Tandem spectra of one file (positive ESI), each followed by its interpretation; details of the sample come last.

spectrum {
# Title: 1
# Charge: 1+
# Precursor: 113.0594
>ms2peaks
113.059|100 C6H9O2+ precursor, 96.081|7, 96.008|18, 95.049|8 C6H7O+ loss of H2O, 90.947|6
85.065|4 C5H9O+ loss of CO, 79.054|4, 72.937|11, 71.049|8 C4H7O+ loss of C2H2O, 70.029|30
69.070|4 C5H9+ loss of CO2, 69.033|64 C4H5O+ loss of C2H4O, 68.049|8, 67.054|12 C5H7+ loss of CH2O2
}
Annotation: Ion formula C6H9O2+; adduct and structure open. Retention 1.4 min.
Structure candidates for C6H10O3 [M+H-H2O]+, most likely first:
- (Hydroxyethyl)methacrylate, C=C(C)C(=O)OCCO: 14%
- something else: 86%

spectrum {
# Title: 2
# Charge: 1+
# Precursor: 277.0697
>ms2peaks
277.071|21 C14H13O6+ precursor, 260.102|4, 260.064|7, 259.059|84 C14H11O5+ loss of H2O, 258.083|4
254.033|5, 253.880|6, 235.168|6, 233.080|31 C13H13O4+ loss of CO2, 232.068|8
231.065|100 C13H11O4+ loss of CH2O2, 226.038|42, 217.085|6, 213.921|8, 208.028|19
205.085|13 C12H13O3+ loss of C2O3, 204.074|4, 203.070|48 C12H11O3+ loss of C2H2O3, 177.090|5 C11H13O2+ loss of C3O4, 175.074|9 C11H11O2+
171.117|4, 163.147|11, 147.116|5, 145.100|6 C11H13+, 135.116|4
121.101|6, 119.085|5, 109.101|4, 107.085|8, 105.069|4 C8H9+
95.085|7, 93.070|7 C7H9+, 81.070|6 C6H9+, 67.054|5 C5H7+, 56.965|8
}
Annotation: Ion C14H13O6+, likely [M+H]+ of C14H12O6; structure open. Retention 1.4 min.

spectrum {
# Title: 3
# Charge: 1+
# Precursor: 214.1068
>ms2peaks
214.107|20 C10H16NO4+ precursor, 173.100|5, 172.096|100 C8H14NO3+ loss of C2H2O, 172.042|7, 169.097|6
154.032|4, 151.072|15, 149.940|8, 86.096|12 C5H12N+, 85.065|8 C5H9O+
57.070|12 C4H9+
}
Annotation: Ion formula C10H16NO4+; adduct and structure open. Retention 1.4 min.

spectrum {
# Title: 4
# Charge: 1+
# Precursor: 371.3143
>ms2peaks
147.065|100 C6H11O4+, 129.054|75 C6H9O3+, 111.044|51 C6H7O2+, 101.059|50 C5H9O2+, 97.101|6
91.057|4, 71.085|24 C5H11+, 57.070|22 C4H9+, 55.054|12 C4H7+
}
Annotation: Level 3: C22H42O4 | [M+H]+ | Di(2-ethylhexyl) adipate or isomer | CCCCC(CC)COC(=O)CCCCC(=O)OCC(CC)CCCC. Retention 1.4 min.

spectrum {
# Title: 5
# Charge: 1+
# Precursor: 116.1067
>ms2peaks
116.107|100 C6H14NO+ precursor, 100.112|2, 99.044|2, 98.096|10 C6H12N+ loss of H2O, 98.060|2
97.064|2, 88.075|3 C4H10NO+ loss of C2H4, 87.068|3, 74.060|1 C3H8NO+ loss of C3H6, 72.081|3 C4H10N+ loss of C2H4O
71.049|2 C4H7O+ loss of C2H7N, 70.073|2, 70.065|13 C4H8N+ loss of C2H6O, 69.070|7 C5H9+ loss of CH5NO, 69.033|1
60.045|1 C2H6NO+ loss of C4H8, 59.049|1 C3H7O+ loss of C3H7N, 57.070|34 C4H9+ loss of C2H5NO, 57.034|2 C3H5O+ loss of C3H9N, 56.965|2
55.054|1 C4H7+ loss of C2H7NO
}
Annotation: Ion formula C6H14NO+; adduct and structure open. Retention 1.4 min.

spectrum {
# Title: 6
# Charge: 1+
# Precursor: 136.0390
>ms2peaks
136.039|100 C7H6NO2+ precursor, 127.039|24, 119.049|5, 118.065|3, 109.065|5
109.028|35 C6H5O2+ loss of HCN, 108.044|33 C6H6NO+ loss of CO, 107.085|5, 107.049|4, 95.085|2
95.049|3, 94.065|2, 93.070|4, 91.054|11, 81.070|7
81.033|4 C5H5O+ loss of C2HNO, 80.049|4 C5H6N+ loss of C2O2, 79.054|8, 68.013|2 C3H2NO+ loss of C4H4O, 67.054|3
55.018|1 C3H3O+ loss of C4H3NO, 53.039|7 C4H5+ loss of C3HNO2
}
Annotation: Ion formula C7H6NO2+; adduct and structure open. Retention 1.4 min.

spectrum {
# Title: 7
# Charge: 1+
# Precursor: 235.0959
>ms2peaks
235.096|70 C13H15O4+ precursor, 226.038|5, 218.090|7, 217.085|100 C13H13O3+ loss of H2O, 217.050|10
212.050|8, 211.940|5, 207.065|20 C11H11O4+ loss of C2H4, 193.929|5, 193.049|19 C10H9O4+ loss of C3H6
191.070|27 C11H11O3+ loss of C2H4O, 189.091|46 C12H13O2+ loss of CH2O2, 185.059|16 C12H9O2+ loss of CH6O2, 179.106|6 C11H15O2+ loss of C2O2, 175.075|31 C11H11O2+ loss of C2H4O2
174.067|11 C11H10O2+•, 161.096|18 C11H13O+ loss of C2H2O3, 161.059|4 C10H9O2+ loss of C3H6O2, 119.085|4 C9H11+, 57.070|5 C4H9+
}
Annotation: Ion C13H15O4+, likely [M+H]+ of C13H14O4; structure open. Retention 1.5 min.

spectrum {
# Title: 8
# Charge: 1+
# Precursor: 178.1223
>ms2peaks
178.122|100 C11H16NO+ precursor, 161.059|11, 160.075|4, 160.039|11, 155.975|4
151.075|3, 150.091|9 C9H12NO+ loss of C2H4, 147.025|3, 137.059|3, 136.075|2 C8H10NO+ loss of C3H6
136.039|10, 135.044|3, 134.036|2, 133.101|3 C10H13+ loss of CH3NO, 133.065|7 C9H9O+ loss of C2H7N
132.044|4, 122.096|2 C8H12N+ loss of C3H4O, 120.052|2, 119.085|2 C9H11+ loss of C2H5NO, 119.049|42 C8H7O+ loss of C3H9N
110.060|3 C6H8NO+ loss of C5H8, 108.044|3 C6H6NO+ loss of C5H10, 107.049|2 C7H7O+ loss of C4H9N, 106.065|2 C7H8N+ loss of C4H8O, 105.070|5 C8H9+ loss of C3H7NO
95.049|3 C6H7O+ loss of C5H9N, 91.054|10 C7H7+ loss of C4H9NO, 88.021|2, 81.070|2 C6H9+ loss of C5H7NO, 58.065|17 C3H8N+
56.965|3
}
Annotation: Ion formula C11H16NO+; adduct and structure open. Retention 1.5 min.
Structure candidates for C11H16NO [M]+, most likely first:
- (2-formylphenyl)methyl-trimethylazanium, C[N+](C)(C)Cc1ccccc1C=O: 25%
- trimethyl(phenacyl)azanium, C[N+](C)(C)CC(=O)c1ccccc1: 4%
- (3-formylphenyl)methyl-trimethylazanium, C[N+](C)(C)Cc1cccc(C=O)c1: 3%
- something else: 68%

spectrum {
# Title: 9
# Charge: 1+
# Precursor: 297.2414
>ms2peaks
279.231|100 C18H31O2+ loss of H2O, 261.221|27 C18H29O+ loss of 2 H2O, 256.264|18, 252.068|45, 250.938|41
249.106|39, 237.107|20, 235.091|20, 232.927|63, 206.063|14
205.081|35, 204.933|19, 189.112|15, 183.138|39 C11H19O2+, 173.054|34
169.122|16 C10H17O2+, 163.148|22 C12H19+, 153.127|23 C10H17O+, 147.116|22 C11H15+, 135.116|36 C10H15+
125.096|24 C8H13O+, 123.116|29 C9H15+, 121.101|28 C9H13+, 109.101|51 C8H13+, 107.085|27 C8H11+
99.080|73 C6H11O+, 97.101|31 C7H13+, 95.085|74 C7H11+, 93.070|26 C7H9+, 83.085|27 C6H11+
81.070|73 C6H9+, 71.085|57 C5H11+, 69.070|32 C5H9+, 67.054|44 C5H7+, 57.070|24 C4H9+
55.054|15 C4H7+
}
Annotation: Ion formula C18H33O3+; adduct and structure open. Retention 1.5 min.

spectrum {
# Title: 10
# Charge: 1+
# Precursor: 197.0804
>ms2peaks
197.080|95 C10H13O4+ precursor, 181.085|46, 180.101|29, 178.086|9, 171.101|8
163.075|5, 156.101|11, 153.090|100 C9H13O2+ loss of CO2, 151.075|10 C9H11O2+ loss of CH2O2, 143.034|6 C6H7O4+ loss of C4H6
142.049|47, 139.075|27 C8H11O2+ loss of C2H2O2, 139.039|38 C7H7O3+ loss of C3H6O, 138.091|9, 137.059|82 C8H9O2+ loss of C2H4O2
136.039|6, 135.080|10 C9H11O+ loss of CH2O3, 133.064|10 C9H9O+ loss of CH2O2 + H2O, 127.039|6 C6H7O3+ loss of C4H6O, 125.096|6 C8H13O+ loss of C2O3
125.059|34 C7H9O2+ loss of C3H4O2, 125.023|57 C6H5O3+ loss of C4H8O, 124.039|8, 115.039|19 C5H7O3+ loss of C5H6O, 111.080|17 C7H11O+ loss of C3H2O3
109.064|36 C7H9O+ loss of C3H4O3, 105.070|8 C8H9+ loss of C2H4O4, 100.039|11, 97.028|15 C5H5O2+, 95.085|6 C7H11+
93.070|5 C7H9+, 86.096|6, 83.012|11 C4H3O2+, 81.070|31 C6H9+, 72.081|6
57.070|7 C4H9+
}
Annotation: Ion formula C10H13O4+; adduct and structure open. Retention 1.5 min.

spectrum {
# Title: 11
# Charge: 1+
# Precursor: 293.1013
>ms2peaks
288.052|4, 275.091|27 C15H15O5+ loss of H2O, 258.084|9, 257.080|100 C15H13O4+ loss of 2 H2O, 239.069|10 C15H11O3+ loss of 3 H2O
229.085|29 C14H13O3+ loss of CH2O2 + H2O, 228.913|4, 213.091|7 C14H13O2+ loss of CH4O4, 211.075|7 C14H11O2+ loss of CH6O4, 201.090|10 C13H13O2+ loss of C2H4O4
197.059|5 C13H9O2+ loss of C2H8O4
}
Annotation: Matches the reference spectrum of Altenuene. Formula C15H16O6, ion [M+H]+, structure C1(O)CC2(C)OC(=O)c3c(O)cc(OC)cc3C2=CC1O. Retention 1.5 min.

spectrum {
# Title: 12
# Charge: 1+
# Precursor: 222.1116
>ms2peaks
222.112|100 C12H16NO3+ precursor, 205.085|19 C12H13O3+ loss of NH3, 199.996|8, 181.085|22 C10H13O3+ loss of C2H3N, 180.101|65 C10H14NO2+ loss of C2H2O
178.122|25 C11H16NO+ loss of CO2, 177.090|6 C11H13O2+ loss of CH3NO, 176.981|7, 175.075|12 C11H11O2+ loss of CH5NO, 163.075|26 C10H11O2+ loss of C2H5NO
163.039|9 C9H7O3+ loss of C3H9N, 162.091|27 C10H12NO+ loss of C2H4O2, 157.973|6, 149.059|8 C9H9O2+ loss of C3H7NO, 149.023|44 C8H5O3+ loss of C4H11N
145.064|16 C10H9O+ loss of C2H7NO2, 139.099|10, 138.054|6 C7H8NO2+ loss of C5H8O, 135.080|34 C9H11O+ loss of C3H5NO2, 135.044|10 C8H7O2+ loss of C4H9NO
134.096|8 C9H12N+ loss of C3H4O3, 123.117|6 C9H15+ loss of C3HNO3, 120.080|8 C8H10N+, 119.085|10 C9H11+, 119.049|24 C8H7O+
117.069|14 C9H9+, 111.044|10 C6H7O2+, 107.085|10 C8H11+, 97.088|51, 93.069|6 C7H9+
91.054|9 C7H7+, 86.060|7 C4H8NO+, 84.081|8 C5H10N+, 82.065|6 C5H8N+, 81.070|6 C6H9+
58.065|25 C3H8N+
}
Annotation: Ion formula C12H16NO3+; adduct and structure open. Retention 1.5 min.

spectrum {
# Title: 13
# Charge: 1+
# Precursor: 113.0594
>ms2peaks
113.059|100 C6H9O2+ precursor, 96.081|8, 96.008|9, 95.049|7 C6H7O+ loss of H2O, 90.947|5
85.065|3 C5H9O+ loss of CO, 79.054|4, 72.937|10, 71.049|7 C4H7O+ loss of C2H2O, 70.029|14
69.070|4 C5H9+ loss of CO2, 69.033|61 C4H5O+ loss of C2H4O, 68.049|9, 67.054|10 C5H7+ loss of CH2O2
}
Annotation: Ion formula C6H9O2+; adduct and structure open. Retention 1.6 min.
Structure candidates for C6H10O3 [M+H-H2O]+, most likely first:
- (Hydroxyethyl)methacrylate, C=C(C)C(=O)OCCO: 14%
- something else: 86%

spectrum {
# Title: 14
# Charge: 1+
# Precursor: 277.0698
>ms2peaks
277.070|25 C14H13O6+ precursor, 261.075|4, 260.064|7, 259.059|80 C14H11O5+ loss of H2O, 254.032|6
253.880|6, 235.169|5, 233.080|38 C13H13O4+ loss of CO2, 232.069|8, 231.065|100 C13H11O4+ loss of CH2O2
226.038|5, 217.194|5, 217.085|8, 217.049|5 C12H9O4+ loss of C2H4O2, 213.922|6
205.085|15 C12H13O3+ loss of C2O3, 203.070|40 C12H11O3+ loss of C2H2O3, 177.091|11 C11H13O2+ loss of C3O4, 175.075|9 C11H11O2+, 163.148|15
147.117|5, 123.116|5, 121.101|5, 109.101|4, 107.085|8
95.085|5, 93.070|6 C7H9+, 81.070|7 C6H9+, 67.054|4 C5H7+
}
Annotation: Ion C14H13O6+, likely [M+H]+ of C14H12O6; structure open. Retention 1.6 min.

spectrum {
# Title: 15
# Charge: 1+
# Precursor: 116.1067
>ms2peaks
116.107|100 C6H14NO+ precursor, 100.112|2, 98.096|10 C6H12N+ loss of H2O, 98.060|2, 88.076|3 C4H10NO+ loss of C2H4
87.068|2, 73.065|2 C4H9O+ loss of C2H5N, 72.081|3 C4H10N+ loss of C2H4O, 71.049|2 C4H7O+ loss of C2H7N, 70.065|14 C4H8N+ loss of C2H6O
69.070|7 C5H9+ loss of CH5NO, 69.033|2, 60.044|1 C2H6NO+ loss of C4H8, 59.049|12 C3H7O+ loss of C3H7N, 57.070|34 C4H9+ loss of C2H5NO
57.034|2 C3H5O+ loss of C3H9N, 56.965|2, 56.050|2 C3H6N+ loss of C3H8O
}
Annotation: Ion formula C6H14NO+; adduct and structure open. Retention 1.6 min.

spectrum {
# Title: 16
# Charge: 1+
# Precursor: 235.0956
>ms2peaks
235.096|71 C13H15O4+ precursor, 218.089|8, 217.085|100 C13H13O3+ loss of H2O, 217.049|10, 211.941|5
207.065|22 C11H11O4+ loss of C2H4, 203.996|7, 193.929|4, 193.049|25 C10H9O4+ loss of C3H6, 191.070|30 C11H11O3+ loss of C2H4O
189.091|41 C12H13O2+ loss of CH2O2, 185.059|16 C12H9O2+ loss of CH6O2, 179.107|6 C11H15O2+ loss of C2O2, 175.075|34 C11H11O2+ loss of C2H4O2, 174.067|13 C11H10O2+•
161.096|21 C11H13O+ loss of C2H2O3, 161.059|4 C10H9O2+ loss of C3H6O2, 151.038|5 C8H7O3+ loss of C5H8O, 133.101|5 C10H13+, 129.069|7 C10H9+
119.085|5 C9H11+, 57.070|4 C4H9+
}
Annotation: Ion C13H15O4+, likely [M+H]+ of C13H14O4; structure open. Retention 1.6 min.

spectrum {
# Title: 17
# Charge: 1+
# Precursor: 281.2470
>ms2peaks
272.081|18, 263.236|53 C18H31O+ loss of H2O, 258.091|65, 249.106|25, 245.226|69 C18H29+ loss of 2 H2O
245.080|22, 221.226|16 C16H29+ loss of C2H4O2, 219.065|21, 183.065|17, 175.148|21
165.127|17 C11H17O+, 161.132|27, 151.111|19 C10H15O+, 149.132|18 C11H17+, 147.116|34 C11H15+
139.038|17, 137.096|19 C9H13O+, 135.117|29 C10H15+, 133.101|34 C10H13+, 123.116|23 C9H15+
121.101|31 C9H13+, 119.085|29 C9H11+, 111.117|41 C8H15+, 109.101|57 C8H13+, 107.085|30 C8H11+
97.101|94 C7H13+, 97.065|16 C6H9O+, 95.085|70 C7H11+, 93.070|25 C7H9+, 83.085|100 C6H11+
81.070|63 C6H9+, 71.085|28 C5H11+, 69.070|88 C5H9+, 67.054|30 C5H7+, 57.070|37 C4H9+
55.054|34 C4H7+
}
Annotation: Ion formula C18H33O2+; adduct and structure open. Retention 1.7 min.

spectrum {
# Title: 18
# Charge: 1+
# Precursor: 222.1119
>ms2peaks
222.112|91 C12H16NO3+ precursor, 205.084|7, 181.104|5, 181.085|10 C10H13O3+ loss of C2H3N, 180.101|100 C10H14NO2+ loss of C2H2O
178.122|15 C11H16NO+ loss of CO2, 175.075|9 C11H11O2+ loss of CH5NO, 163.075|29 C10H11O2+ loss of C2H5NO, 163.039|5 C9H7O3+ loss of C3H9N, 162.091|41 C10H12NO+ loss of C2H4O2
149.059|5 C9H9O2+ loss of C3H7NO, 149.023|21 C8H5O3+ loss of C4H11N, 145.064|18 C10H9O+ loss of C2H7NO2, 139.099|18, 138.055|7 C7H8NO2+ loss of C5H8O
135.080|45 C9H11O+ loss of C3H5NO2, 134.096|15 C9H12N+ loss of C3H4O3, 121.064|5 C8H9O+, 120.080|11 C8H10N+, 119.085|13 C9H11+
119.049|15 C8H7O+, 117.070|20 C9H9+, 111.044|7 C6H7O2+, 107.085|10 C8H11+, 107.049|7 C7H7O+
102.091|7 C5H12NO+, 97.088|83, 96.081|10 C6H10N+, 93.070|5 C7H9+, 91.054|11 C7H7+
86.060|10 C4H8NO+, 84.081|13 C5H10N+, 82.065|6 C5H8N+, 79.054|7 C6H7+, 60.045|5 C2H6NO+
58.065|15 C3H8N+
}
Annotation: Ion formula C12H16NO3+; adduct and structure open. Retention 1.7 min.

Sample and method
Organism: Alternaria
Mass spectrometer: Q Exactive
Method: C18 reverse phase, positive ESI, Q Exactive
Time: 3 weeks
Extract: ethyl acetate
Material: fungal culture extract
Title: Chemical and Genetic Fungal Diversity
Repository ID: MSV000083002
